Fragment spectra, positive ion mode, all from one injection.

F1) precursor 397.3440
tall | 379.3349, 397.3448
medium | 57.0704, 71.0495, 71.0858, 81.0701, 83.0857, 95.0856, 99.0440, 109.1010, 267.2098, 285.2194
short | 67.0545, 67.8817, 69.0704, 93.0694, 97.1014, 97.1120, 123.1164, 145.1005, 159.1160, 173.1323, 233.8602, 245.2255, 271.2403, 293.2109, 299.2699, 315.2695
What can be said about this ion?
Ion formula C28H45O+; adduct and structure open. Likely class: Steroids and steroid derivatives. (p = 1.00). RT 1582 s.
Fragment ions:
  397.3448 = C28H45O+ (precursor)
  379.3349 = C28H43+ (loss of H2O)
  267.2098 = C20H27+ (loss of C8H18O)
  245.2255 = C18H29+ (loss of C10H16O)
  173.1323 = C13H17+
  159.1160 = C12H15+
  145.1005 = C11H13+
  123.1164 = C9H15+
  109.1010 = C8H13+
  97.1014 = C7H13+
  95.0856 = C7H11+
  93.0694 = C7H9+
  83.0857 = C6H11+
  81.0701 = C6H9+
  71.0858 = C5H11+
  71.0495 = C4H7O+
  69.0704 = C5H9+
  67.0545 = C5H7+
  57.0704 = C4H9+

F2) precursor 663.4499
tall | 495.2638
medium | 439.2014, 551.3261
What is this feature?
Putatively Tris(2,4-di-tert-butylphenyl)phosphate (C42H63O4P, [M+H]+): CC(C)(C)c1ccc(OP(=O)(Oc2ccc(C(C)(C)C)cc2C(C)(C)C)Oc2ccc(C(C)(C)C)cc2C(C)(C)C)c(C(C)(C)C)c1. (Organic acids and derivatives / Organic phosphoric acids and derivatives). RT 1583 s.
Fragment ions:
  551.3261 = C34H48O4P+ (loss of C8H16)
  495.2638 = C30H40O4P+ (loss of C12H24)
  439.2014 = C26H32O4P+

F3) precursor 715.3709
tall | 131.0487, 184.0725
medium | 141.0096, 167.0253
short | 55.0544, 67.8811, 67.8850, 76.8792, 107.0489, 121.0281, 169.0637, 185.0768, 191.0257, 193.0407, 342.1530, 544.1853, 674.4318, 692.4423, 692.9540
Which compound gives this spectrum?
Unknown. RT 1581 s.

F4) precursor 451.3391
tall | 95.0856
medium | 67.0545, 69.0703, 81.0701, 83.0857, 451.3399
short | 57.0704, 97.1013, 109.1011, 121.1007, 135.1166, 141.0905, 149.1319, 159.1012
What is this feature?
Ion formula C27H47O5+; adduct and structure open. (p = 0.96). RT 1583 s.
Fragment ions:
  451.3399 = C27H47O5+ (precursor)
  159.1012 = C8H15O3+
  135.1166 = C10H15+
  121.1007 = C9H13+
  109.1011 = C8H13+
  97.1013 = C7H13+
  95.0856 = C7H11+
  83.0857 = C6H11+
  81.0701 = C6H9+
  69.0703 = C5H9+
  67.0545 = C5H7+
  57.0704 = C4H9+

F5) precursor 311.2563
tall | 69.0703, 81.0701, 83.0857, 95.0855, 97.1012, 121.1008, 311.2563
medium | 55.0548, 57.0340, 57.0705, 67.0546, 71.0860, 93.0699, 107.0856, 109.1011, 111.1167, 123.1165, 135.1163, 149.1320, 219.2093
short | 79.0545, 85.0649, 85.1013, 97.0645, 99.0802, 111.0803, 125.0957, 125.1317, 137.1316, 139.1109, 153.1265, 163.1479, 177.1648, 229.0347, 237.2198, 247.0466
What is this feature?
Ion formula C19H35O3+; adduct and structure open. Likely class: Glycerolipids. (p = 1.00). RT 1581 s.
Fragment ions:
  311.2563 = C19H35O3+ (precursor)
  163.1479 = C12H19+ (loss of C7H16O3)
  149.1320 = C11H17+ (loss of C8H18O3)
  139.1109 = C9H15O+ (loss of C10H20O2)
  137.1316 = C10H17+ (loss of C9H18O3)
  135.1163 = C10H15+ (loss of C9H20O3)
  125.0957 = C8H13O+ (loss of C11H22O2)
  123.1165 = C9H15+ (loss of C10H20O3)
  121.1008 = C9H13+ (loss of C10H22O3)
  111.1167 = C8H15+
  111.0803 = C7H11O+
  109.1011 = C8H13+
  107.0856 = C8H11+
  99.0802 = C6H11O+
  97.1012 = C7H13+
  97.0645 = C6H9O+
  95.0855 = C7H11+
  93.0699 = C7H9+
  85.1013 = C6H13+
  85.0649 = C5H9O+
  83.0857 = C6H11+
  81.0701 = C6H9+
  79.0545 = C6H7+
  71.0860 = C5H11+
  69.0703 = C5H9+
  67.0546 = C5H7+
  57.0705 = C4H9+
  57.0340 = C3H5O+
  55.0548 = C4H7+

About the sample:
Organism or sample type: Lutibacter flavus
Acquired on: Q Exactive Plus
Preparation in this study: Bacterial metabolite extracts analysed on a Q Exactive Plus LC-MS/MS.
Setting: Wadden Sea isolate
Material: bacterial metabolite extract
Dataset: microbeMASST submission MPI Bremen
Tags: Bacteria, Metabolite extract
MassIVE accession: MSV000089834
